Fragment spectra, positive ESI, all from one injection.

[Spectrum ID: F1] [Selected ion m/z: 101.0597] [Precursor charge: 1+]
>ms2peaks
mz 83.0495 intensity 1.00 C5H7O+ (loss of H2O)
mz 55.0549 intensity 0.75 C4H7+ (loss of CH2O2)
mz 101.0599 intensity 0.63 C5H9O2+ precursor
mz 59.0498 intensity 0.36 C3H7O+ (loss of C2H2O)
mz 74.0605 intensity 0.13
mz 56.9654 intensity 0.12
mz 85.0289 intensity 0.10 C4H5O2+ (loss of CH4)
mz 84.0893 intensity 0.08
mz 74.0968 intensity 0.08
mz 57.0705 intensity 0.04 C4H9+ (loss of CO2)
mz 56.0583 intensity 0.03
mz 60.0450 intensity 0.03
mz 53.0393 intensity 0.03
mz 73.0289 intensity 0.02
$$$$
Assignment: The ion is C5H9O2+. Possibly formed in the source. Estimated probability 1.00. Eluted at 93 s.

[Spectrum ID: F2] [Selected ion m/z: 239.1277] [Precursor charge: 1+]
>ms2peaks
mz 105.0336 intensity 1.00 C7H5O+
mz 163.0749 intensity 0.86 C10H11O2+ (loss of C3H8O2)
mz 59.0498 intensity 0.40 C3H7O+
mz 89.0602 intensity 0.17 C4H9O2+
mz 103.0758 intensity 0.13 C5H11O2+
mz 186.9686 intensity 0.10
mz 91.0546 intensity 0.09 C7H7+
mz 164.9849 intensity 0.09
mz 119.0858 intensity 0.08 C9H11+
mz 85.0288 intensity 0.08 C4H5O2+
mz 149.0231 intensity 0.07
mz 133.0862 intensity 0.05 C6H13O3+
mz 106.0372 intensity 0.04
mz 149.0596 intensity 0.04 C9H9O2+ (loss of C4H10O2)
mz 174.9690 intensity 0.04
mz 164.0782 intensity 0.04
mz 118.9428 intensity 0.04
mz 101.0604 intensity 0.04
mz 175.0511 intensity 0.03
mz 97.0286 intensity 0.03
mz 234.9903 intensity 0.03
mz 81.0705 intensity 0.03
mz 73.0292 intensity 0.03
mz 95.0858 intensity 0.03
mz 146.9743 intensity 0.03
mz 195.1228 intensity 0.03
mz 177.0543 intensity 0.03
mz 221.0851 intensity 0.02
mz 198.0213 intensity 0.02
mz 192.9619 intensity 0.02
mz 90.0252 intensity 0.02
mz 109.1013 intensity 0.02
$$$$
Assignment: Ion C13H19O4+, likely [M+H]+ of C13H18O4; structure open. Estimated probability 0.96. Eluted at 101 s.
Chance of each structure for C13H18O4 [M+H]+: 0.14 2-[2-(2-methoxyethoxy)ethoxy]-1-phenylethanone, COCCOCCOCC(=O)c1ccccc1; 0.09 1-(2-hydroxypropoxy)propan-2-yl benzoate, CC(O)COCC(C)OC(=O)c1ccccc1; 0.77 something else

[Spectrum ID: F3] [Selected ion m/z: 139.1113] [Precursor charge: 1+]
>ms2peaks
mz 83.0495 intensity 1.00 C5H7O+ (loss of C4H8)
mz 84.9600 intensity 0.98
mz 139.1114 intensity 0.73 C9H15O+ precursor
mz 93.0702 intensity 0.49 C7H9+ (loss of C2H6O)
mz 121.1011 intensity 0.46 C9H13+ (loss of H2O)
mz 69.0705 intensity 0.33 C5H9+ (loss of C4H6O)
mz 56.9654 intensity 0.29
mz 81.0704 intensity 0.23 C6H9+ (loss of C3H6O)
mz 95.0858 intensity 0.21 C7H11+ (loss of C2H4O)
mz 121.0392 intensity 0.20
mz 79.0546 intensity 0.20 C6H7+ (loss of C3H8O)
mz 97.0650 intensity 0.19 C6H9O+ (loss of C3H6)
mz 121.0284 intensity 0.17
mz 69.0340 intensity 0.13 C4H5O+ (loss of C5H10)
mz 116.9722 intensity 0.10
mz 67.0548 intensity 0.05 C5H7+ (loss of C4H8O)
mz 55.0549 intensity 0.04 C4H7+ (loss of C5H8O)
mz 55.0186 intensity 0.04
mz 98.9619 intensity 0.04
mz 103.0070 intensity 0.03
mz 113.0348 intensity 0.03
mz 102.9707 intensity 0.03
mz 98.9755 intensity 0.03
mz 71.0497 intensity 0.03
mz 95.0495 intensity 0.02
mz 84.0535 intensity 0.02
mz 111.9684 intensity 0.02
$$$$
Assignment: The ion is C9H15O+. Estimated probability 1.00. Eluted at 102 s.
Chance of each structure for C9H14O [M+H]+: 0.14 Trans,cis-2,6-Nonadienal, CCC=CCCC=CC=O; 0.05 7-methyloct-6-en-1-yn-3-ol, C#CC(O)CCC=C(C)C; 0.05 CC(C)C1C=CC(=O)CC1; 0.76 something else

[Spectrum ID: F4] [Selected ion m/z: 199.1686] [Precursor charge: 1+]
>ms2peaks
mz 69.0704 intensity 1.00 C5H9+
mz 111.1169 intensity 0.51 C8H15+ (loss of C4H8O2)
mz 74.0969 intensity 0.10
mz 83.0860 intensity 0.08 C6H11+
mz 55.0549 intensity 0.07 C4H7+
mz 121.1013 intensity 0.05 C9H13+ (loss of C3H10O2)
mz 86.0323 intensity 0.05
mz 95.0859 intensity 0.05 C7H11+
mz 85.0289 intensity 0.04 C4H5O2+
mz 67.0548 intensity 0.04 C5H7+
mz 81.0704 intensity 0.04 C6H9+
mz 113.9639 intensity 0.04
mz 128.0426 intensity 0.03
mz 97.0652 intensity 0.03
mz 107.0858 intensity 0.03
mz 69.0341 intensity 0.03
mz 70.0736 intensity 0.03
$$$$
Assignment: The ion is C12H23O2+. Estimated probability 1.00. Eluted at 102 s.

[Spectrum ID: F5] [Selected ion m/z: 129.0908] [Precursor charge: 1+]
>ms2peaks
mz 69.0704 intensity 1.00 C5H9+ (loss of C2H4O2)
mz 83.0859 intensity 0.88 C6H11+ (loss of CH2O2)
mz 84.0447 intensity 0.78
mz 71.0497 intensity 0.61 C4H7O+ (loss of C3H6O)
mz 55.0549 intensity 0.55 C4H7+ (loss of C3H6O2)
mz 111.0805 intensity 0.46 C7H11O+ (loss of H2O)
mz 88.0761 intensity 0.32
mz 129.0908 intensity 0.25 C7H13O2+ precursor
mz 73.0653 intensity 0.21 C4H9O+ (loss of C3H4O)
mz 101.0599 intensity 0.20 C5H9O2+ (loss of C2H4)
mz 59.0498 intensity 0.19 C3H7O+ (loss of C4H6O)
mz 57.0706 intensity 0.15 C4H9+ (loss of C3H4O2)
mz 83.0495 intensity 0.14 C5H7O+ (loss of C2H6O)
mz 111.1168 intensity 0.11
mz 93.0702 intensity 0.10 C7H9+ (loss of 2 H2O)
mz 74.0968 intensity 0.10
mz 88.1123 intensity 0.09
mz 87.0806 intensity 0.08 C5H11O+ (loss of C2H2O)
mz 55.0184 intensity 0.08 C3H3O+ (loss of C4H10O)
mz 70.9421 intensity 0.07
mz 111.0442 intensity 0.07
mz 111.9683 intensity 0.07
mz 84.0814 intensity 0.06
mz 71.0859 intensity 0.04 C5H11+ (loss of C2H2O2)
mz 84.0890 intensity 0.04
mz 67.0546 intensity 0.03
mz 85.0651 intensity 0.03
mz 89.0599 intensity 0.03
mz 70.0737 intensity 0.03
mz 69.0341 intensity 0.02
mz 113.9636 intensity 0.02
$$$$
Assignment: Ion C7H13O2+, likely [M+H]+ of C7H12O2; structure open. Estimated probability 0.92. Eluted at 103 s.

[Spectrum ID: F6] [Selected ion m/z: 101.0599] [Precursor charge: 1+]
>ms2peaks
mz 83.0496 intensity 1.00 C5H7O+ (loss of H2O)
mz 101.0600 intensity 0.89 C5H9O2+ precursor
mz 55.0550 intensity 0.86 C4H7+ (loss of CH2O2)
mz 59.0498 intensity 0.45 C3H7O+ (loss of C2H2O)
mz 56.9655 intensity 0.22
mz 85.0288 intensity 0.19 C4H5O2+ (loss of CH4)
mz 74.0606 intensity 0.19
mz 74.0969 intensity 0.14
mz 88.0235 intensity 0.05
mz 58.0659 intensity 0.05
mz 57.0705 intensity 0.05 C4H9+ (loss of CO2)
mz 79.0184 intensity 0.05
mz 84.0894 intensity 0.04
mz 60.0451 intensity 0.04
mz 53.0393 intensity 0.03
mz 73.0652 intensity 0.03
mz 56.0583 intensity 0.03
mz 57.0341 intensity 0.02
mz 82.9669 intensity 0.02
mz 84.0449 intensity 0.02
$$$$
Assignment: Ion C5H9O2+, likely [M+H]+ of C5H8O2; structure open. Estimated probability 0.99. Eluted at 104 s.
Chance of each structure for C5H8O2 [M+H]+: 0.19 Acetylacetone, CC(=O)CC(C)=O; 0.10 4-Oxopentanal, CC(=O)CCC=O; 0.09 Glutaraldehyde, O=CCCCC=O; 0.62 something else

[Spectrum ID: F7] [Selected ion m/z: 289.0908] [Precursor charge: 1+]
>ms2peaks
mz 119.0855 intensity 1.00 C9H11+
mz 127.0389 intensity 0.30 C6H7O3+
mz 107.0493 intensity 0.26 C7H7O+
mz 135.0805 intensity 0.24 C9H11O+
mz 120.0891 intensity 0.17
mz 85.0288 intensity 0.16 C4H5O2+
mz 91.0547 intensity 0.08 C7H7+
mz 174.9008 intensity 0.08
mz 220.9055 intensity 0.07
mz 248.9009 intensity 0.06
mz 69.0705 intensity 0.06 C5H9+
mz 95.0494 intensity 0.06 C6H7O+
mz 136.0834 intensity 0.05
mz 84.9605 intensity 0.05
mz 230.8906 intensity 0.05
mz 109.0290 intensity 0.05 C6H5O2+
mz 174.9691 intensity 0.05
mz 114.0915 intensity 0.05
mz 69.0342 intensity 0.05 C4H5O+
mz 202.8945 intensity 0.04
mz 97.0289 intensity 0.04 C5H5O2+
mz 112.1205 intensity 0.04
mz 214.1825 intensity 0.04
mz 133.9814 intensity 0.04
mz 90.0266 intensity 0.03
mz 85.0482 intensity 0.03
mz 80.8852 intensity 0.03
$$$$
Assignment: The ion is C12H17O8+. Estimated probability 0.98. Eluted at 104 s.

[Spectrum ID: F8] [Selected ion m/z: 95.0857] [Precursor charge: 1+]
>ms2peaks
mz 95.0858 intensity 1.00 C7H11+ precursor
mz 67.0547 intensity 0.84 C5H7+ (loss of C2H4)
mz 79.0421 intensity 0.39
mz 93.0702 intensity 0.18
mz 77.0232 intensity 0.08
mz 68.0499 intensity 0.07
mz 56.9653 intensity 0.05
mz 65.0391 intensity 0.04 C5H5+ (loss of C2H6)
mz 77.0393 intensity 0.04
mz 72.9203 intensity 0.03
mz 58.9755 intensity 0.03
$$$$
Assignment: The ion is C7H11+. Estimated probability 0.99. Eluted at 108 s.

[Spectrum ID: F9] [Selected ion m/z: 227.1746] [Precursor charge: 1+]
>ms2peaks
mz 227.1749 intensity 1.00 C12H23N2O2+ precursor
mz 114.0913 intensity 0.77 C6H12NO+
mz 141.0903 intensity 0.44 C8H13O2+ (loss of C4H10N2)
mz 95.0858 intensity 0.34 C7H11+
mz 149.0595 intensity 0.29
mz 153.1270 intensity 0.28 C10H17O+ (loss of C2H6N2O)
mz 135.1167 intensity 0.26 C10H15+ (loss of C2H8N2O2)
mz 87.0443 intensity 0.26 C4H7O2+
mz 149.1320 intensity 0.25 C11H17+ (loss of CH6N2O2)
mz 209.1644 intensity 0.25 C12H21N2O+ (loss of H2O)
mz 55.0548 intensity 0.25 C4H7+
mz 100.1122 intensity 0.24 C6H14N+
mz 85.0290 intensity 0.21 C4H5O2+
mz 83.0859 intensity 0.15 C6H11+
mz 69.0704 intensity 0.14 C5H9+
mz 79.0546 intensity 0.13 C6H7+
mz 93.0702 intensity 0.13 C7H9+
mz 167.0705 intensity 0.11
mz 121.1012 intensity 0.11 C9H13+
mz 81.0701 intensity 0.10 C6H9+
mz 109.1013 intensity 0.10 C8H13+
mz 107.0858 intensity 0.09 C8H11+
mz 113.9636 intensity 0.08
mz 141.9590 intensity 0.08
mz 57.0705 intensity 0.06 C4H9+
mz 151.1116 intensity 0.06 C10H15O+ (loss of C2H8N2O)
mz 117.9437 intensity 0.06
mz 67.0547 intensity 0.06 C5H7+
$$$$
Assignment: The ion is C12H23N2O2+. Estimated probability 0.99. Eluted at 111 s.

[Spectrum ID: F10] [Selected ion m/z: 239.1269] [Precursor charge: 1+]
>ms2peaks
mz 105.0336 intensity 1.00 C7H5O+
mz 163.0750 intensity 0.70 C10H11O2+ (loss of C3H8O2)
mz 59.0498 intensity 0.37 C3H7O+
mz 103.0758 intensity 0.11 C5H11O2+
mz 164.9841 intensity 0.11
mz 149.0586 intensity 0.04 C9H9O2+ (loss of C4H10O2)
mz 149.0231 intensity 0.04
mz 91.0546 intensity 0.04 C7H7+
mz 118.9425 intensity 0.04
mz 95.0856 intensity 0.04
mz 106.0370 intensity 0.04
mz 89.0602 intensity 0.03
mz 146.9740 intensity 0.03
mz 164.0793 intensity 0.03
mz 109.1015 intensity 0.03
mz 119.0855 intensity 0.03
mz 183.0816 intensity 0.03
mz 148.9891 intensity 0.03
mz 81.0702 intensity 0.02
mz 113.8458 intensity 0.02
mz 101.0599 intensity 0.02
mz 81.8885 intensity 0.02
mz 200.2466 intensity 0.02
mz 87.0445 intensity 0.02
mz 150.9835 intensity 0.02
$$$$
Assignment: Ion C13H19O4+, likely [M+H]+ of C13H18O4; structure open. Estimated probability 0.98. Eluted at 111 s.
Chance of each structure for C13H18O4 [M+H]+: 0.14 2-[2-(2-methoxyethoxy)ethoxy]-1-phenylethanone, COCCOCCOCC(=O)c1ccccc1; 0.09 1-(2-hydroxypropoxy)propan-2-yl benzoate, CC(O)COCC(C)OC(=O)c1ccccc1; 0.77 something else

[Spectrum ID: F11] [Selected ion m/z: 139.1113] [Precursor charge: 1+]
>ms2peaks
mz 83.0495 intensity 1.00 C5H7O+ (loss of C4H8)
mz 139.1114 intensity 0.92 C9H15O+ precursor
mz 84.9601 intensity 0.68
mz 93.0701 intensity 0.63 C7H9+ (loss of C2H6O)
mz 121.1011 intensity 0.55 C9H13+ (loss of H2O)
mz 69.0704 intensity 0.38 C5H9+ (loss of C4H6O)
mz 81.0703 intensity 0.25 C6H9+ (loss of C3H6O)
mz 95.0857 intensity 0.25 C7H11+ (loss of C2H4O)
mz 97.0650 intensity 0.21 C6H9O+ (loss of C3H6)
mz 79.0547 intensity 0.17 C6H7+ (loss of C3H8O)
mz 121.0283 intensity 0.17
mz 69.0341 intensity 0.14 C4H5O+ (loss of C5H10)
mz 67.0546 intensity 0.07 C5H7+ (loss of C4H8O)
mz 56.9653 intensity 0.06
mz 55.0184 intensity 0.04 C3H3O+ (loss of C6H12)
mz 121.0644 intensity 0.04
mz 121.0395 intensity 0.04
mz 116.9719 intensity 0.04
mz 113.0344 intensity 0.04
mz 91.0546 intensity 0.03
mz 55.0547 intensity 0.03
mz 95.0493 intensity 0.03
mz 103.0071 intensity 0.03
mz 98.9614 intensity 0.03
mz 102.9706 intensity 0.02
mz 97.1011 intensity 0.02
mz 59.0498 intensity 0.02
mz 94.0734 intensity 0.02
$$$$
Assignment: The ion is C9H15O+. Estimated probability 1.00. Eluted at 112 s.
Chance of each structure for C9H14O [M+H]+: 0.14 Trans,cis-2,6-Nonadienal, CCC=CCCC=CC=O; 0.05 7-methyloct-6-en-1-yn-3-ol, C#CC(O)CCC=C(C)C; 0.05 CC(C)C1C=CC(=O)CC1; 0.76 something else

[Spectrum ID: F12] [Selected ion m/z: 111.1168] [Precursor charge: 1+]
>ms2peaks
mz 69.0705 intensity 1.00 C5H9+ (loss of C3H6)
mz 93.0704 intensity 0.32
mz 55.0550 intensity 0.27 C4H7+ (loss of C4H8)
mz 83.0497 intensity 0.16
mz 83.0862 intensity 0.13 C6H11+ (loss of C2H4)
mz 67.0549 intensity 0.12 C5H7+ (loss of C3H8)
mz 95.0497 intensity 0.12
mz 88.0048 intensity 0.11
mz 56.9655 intensity 0.07
mz 97.0097 intensity 0.06
mz 91.0548 intensity 0.06
mz 75.0268 intensity 0.06
mz 84.0813 intensity 0.05
mz 68.0501 intensity 0.05
mz 55.0186 intensity 0.04
mz 70.0738 intensity 0.04
mz 82.0531 intensity 0.03
mz 81.0704 intensity 0.03
mz 94.0654 intensity 0.03
mz 93.0374 intensity 0.03
mz 77.0396 intensity 0.03
mz 83.0117 intensity 0.02
mz 111.1168 intensity 0.02 C8H15+ precursor
mz 75.0472 intensity 0.02
$$$$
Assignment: The ion is C8H15+. Estimated probability 1.00. Eluted at 113 s.

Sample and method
Listed for the study as a whole: Bacteria, Fungi
Mass spectrometer: Q Exactive Plus
Sample: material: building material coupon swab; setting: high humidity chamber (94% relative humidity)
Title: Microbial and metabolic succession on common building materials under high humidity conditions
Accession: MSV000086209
